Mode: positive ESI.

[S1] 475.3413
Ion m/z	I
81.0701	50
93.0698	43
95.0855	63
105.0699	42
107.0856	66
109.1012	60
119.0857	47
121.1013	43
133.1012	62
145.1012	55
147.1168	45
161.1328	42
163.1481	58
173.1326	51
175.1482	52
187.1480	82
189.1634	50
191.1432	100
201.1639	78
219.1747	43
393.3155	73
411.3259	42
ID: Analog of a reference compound (CC(C(O)C=CC(C)(C)O)C1CCC2(C)C3C(=O)C=C4C(CCC(O)C4(C)C)C3(C)CCC12C); mass difference +1.9793, +O -CH2. So [M+H]+ of C29H46O5. The scaffold is a hypothesis. RT 5.0 min.
Peak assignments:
201.1639 = C15H21+
191.1432 = C13H19O+
189.1634 = C14H21+
187.1480 = C14H19+
175.1482 = C13H19+
173.1326 = C13H17+
163.1481 = C12H19+
161.1328 = C12H17+
147.1168 = C11H15+
145.1012 = C11H13+
133.1012 = C10H13+
121.1013 = C9H13+
119.0857 = C9H11+
109.1012 = C8H13+
107.0856 = C8H11+
105.0699 = C8H9+
95.0855 = C7H11+
93.0698 = C7H9+
81.0701 = C6H9+

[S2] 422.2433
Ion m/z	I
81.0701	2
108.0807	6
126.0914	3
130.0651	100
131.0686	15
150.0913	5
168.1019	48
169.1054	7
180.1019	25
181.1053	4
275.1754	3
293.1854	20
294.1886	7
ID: C25H32N3O3+; most likely C25H31N3O3 as [M+H]+. No structure assigned. (p = 0.90). RT 4.9 min.
Peak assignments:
293.1854 = C16H25N2O3+ loss of C9H7N
180.1019 = C10H14NO2+
168.1019 = C9H14NO2+
150.0913 = C9H12NO+
130.0651 = C9H8N+
108.0807 = C7H10N+

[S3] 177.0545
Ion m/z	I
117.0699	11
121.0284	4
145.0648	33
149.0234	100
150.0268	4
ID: Ion formula C10H9O3+; adduct and structure open. (p = 1.00). RT 4.9 min.
Peak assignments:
149.0234 = C8H5O3+ loss of C2H4

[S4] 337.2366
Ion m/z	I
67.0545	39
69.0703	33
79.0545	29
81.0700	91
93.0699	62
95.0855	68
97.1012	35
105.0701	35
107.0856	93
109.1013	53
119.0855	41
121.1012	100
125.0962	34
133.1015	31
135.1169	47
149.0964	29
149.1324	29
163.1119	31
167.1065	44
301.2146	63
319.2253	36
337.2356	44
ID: Ion formula C20H33O4+; adduct and structure open. (p = 1.00). RT 5.0 min.
Peak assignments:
337.2356 = precursor
319.2253 = C20H31O3+ loss of H2O
301.2146 = C20H29O2+ loss of 2 H2O
167.1065 = C10H15O2+ loss of C10H18O2
163.1119 = C11H15O+ loss of C9H18O3
149.1324 = C11H17+ loss of C9H16O4
149.0964 = C10H13O+ loss of C10H20O3
135.1169 = C10H15+
133.1015 = C10H13+
125.0962 = C8H13O+
121.1012 = C9H13+
119.0855 = C9H11+
109.1013 = C8H13+
107.0856 = C8H11+
105.0701 = C8H9+
97.1012 = C7H13+
95.0855 = C7H11+
93.0699 = C7H9+
81.0700 = C6H9+
79.0545 = C6H7+
69.0703 = C5H9+
67.0545 = C5H7+

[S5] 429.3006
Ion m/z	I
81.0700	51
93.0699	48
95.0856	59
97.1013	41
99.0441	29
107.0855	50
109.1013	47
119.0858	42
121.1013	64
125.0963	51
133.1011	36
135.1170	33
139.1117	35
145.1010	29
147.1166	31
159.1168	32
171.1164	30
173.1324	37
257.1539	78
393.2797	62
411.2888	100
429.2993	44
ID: Ion formula C27H41O4+; adduct and structure open. (p = 1.00). RT 4.9 min.
Peak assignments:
429.2993 = precursor
411.2888 = C27H39O3+ loss of H2O
393.2797 = C27H37O2+ loss of 2 H2O
257.1539 = C17H21O2+ loss of C10H20O2
173.1324 = C13H17+
171.1164 = C13H15+
159.1168 = C12H15+
147.1166 = C11H15+
145.1010 = C11H13+
139.1117 = C9H15O+
135.1170 = C10H15+
133.1011 = C10H13+
125.0963 = C8H13O+
121.1013 = C9H13+
119.0858 = C9H11+
109.1013 = C8H13+
107.0855 = C8H11+
99.0441 = C5H7O2+
97.1013 = C7H13+
95.0856 = C7H11+
93.0699 = C7H9+
81.0700 = C6H9+

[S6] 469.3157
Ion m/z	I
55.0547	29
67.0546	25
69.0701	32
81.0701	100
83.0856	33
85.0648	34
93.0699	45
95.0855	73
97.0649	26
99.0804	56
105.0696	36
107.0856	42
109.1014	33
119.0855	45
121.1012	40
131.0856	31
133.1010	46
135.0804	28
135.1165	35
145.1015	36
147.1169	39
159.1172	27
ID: Level 3: related to the [M+H]+ ion of Ecdysterone, CC(C)(O)CCC(O)C(C)(O)C1CCC2(O)C3=CC(=O)C4CC(O)C(O)CC4(C)C3CCC12C, with -C (-12.0000 Da). Likely C26H44O7, observed as [M+H]+. The link is tentative. RT 4.9 min.
Peak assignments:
159.1172 = C12H15+
147.1169 = C11H15+
145.1015 = C11H13+
135.1165 = C10H15+
135.0804 = C9H11O+
133.1010 = C10H13+
131.0856 = C10H11+
121.1012 = C9H13+
119.0855 = C9H11+
109.1014 = C8H13+
107.0856 = C8H11+
105.0696 = C8H9+
99.0804 = C6H11O+
97.0649 = C6H9O+
95.0855 = C7H11+
93.0699 = C7H9+
85.0648 = C5H9O+
83.0856 = C6H11+
81.0701 = C6H9+
69.0701 = C5H9+
67.0546 = C5H7+
55.0547 = C4H7+

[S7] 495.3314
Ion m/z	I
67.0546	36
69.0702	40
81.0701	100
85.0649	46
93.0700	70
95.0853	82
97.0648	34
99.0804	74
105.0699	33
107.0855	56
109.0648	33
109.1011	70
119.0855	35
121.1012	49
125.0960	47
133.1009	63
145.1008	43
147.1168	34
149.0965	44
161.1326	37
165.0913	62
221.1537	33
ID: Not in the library, but it fragments like carbenoxolone (CC1(C(=O)O)CCC2(C)CCC3(C)C(=CC(=O)C4C5(C)CCC(OC(=O)CCC(=O)O)C(C)(C)C5CCC43C)C2C1) offset by -76.0313 = -C6H4. So [M+H]+ of C28H46O7. The formula is firmer than the structure. RT 4.9 min.
Peak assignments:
161.1326 = C12H17+
149.0965 = C10H13O+
147.1168 = C11H15+
145.1008 = C11H13+
133.1009 = C10H13+
121.1012 = C9H13+
119.0855 = C9H11+
109.1011 = C8H13+
109.0648 = C7H9O+
107.0855 = C8H11+
105.0699 = C8H9+
99.0804 = C6H11O+
95.0853 = C7H11+
93.0700 = C7H9+
85.0649 = C5H9O+
81.0701 = C6H9+
69.0702 = C5H9+
67.0546 = C5H7+

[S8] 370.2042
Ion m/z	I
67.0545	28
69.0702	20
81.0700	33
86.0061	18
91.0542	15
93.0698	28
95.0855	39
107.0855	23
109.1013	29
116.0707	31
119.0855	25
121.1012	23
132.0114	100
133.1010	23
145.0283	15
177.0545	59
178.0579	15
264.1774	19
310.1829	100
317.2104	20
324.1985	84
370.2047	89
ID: C19H32NO4S+; most likely C19H31NO4S as [M+H]+. No structure assigned. (p = 0.87). RT 4.9 min.
Peak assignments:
370.2047 = precursor
324.1985 = C18H30NO2S+ loss of CH2O2
310.1829 = C17H28NO2S+ loss of C2H4O2
264.1774 = C16H26NS+ loss of C3H6O4
177.0545 = C10H9O3+ loss of C9H23NOS
145.0283 = C9H5O2+
133.1010 = C10H13+
132.0114 = C4H6NO2S+
121.1012 = C9H13+
119.0855 = C9H11+
116.0707 = C5H10NO2+
109.1013 = C8H13+
107.0855 = C8H11+
95.0855 = C7H11+
93.0698 = C7H9+
91.0542 = C7H7+
86.0061 = C3H4NS+
81.0700 = C6H9+
69.0702 = C5H9+
67.0545 = C5H7+

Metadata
Organism: Homo sapiens
MS platform: Q Exactive
Study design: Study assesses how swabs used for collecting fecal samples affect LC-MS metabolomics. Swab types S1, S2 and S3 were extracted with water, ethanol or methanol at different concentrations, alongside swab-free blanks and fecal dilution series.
Material: feces
Dose: 20 mg feces
Method: C18 RP-UHPLC Q Exactive positive
Project: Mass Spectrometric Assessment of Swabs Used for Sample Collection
Keywords: Swab, metabolomics, GNPS, feces
Accession: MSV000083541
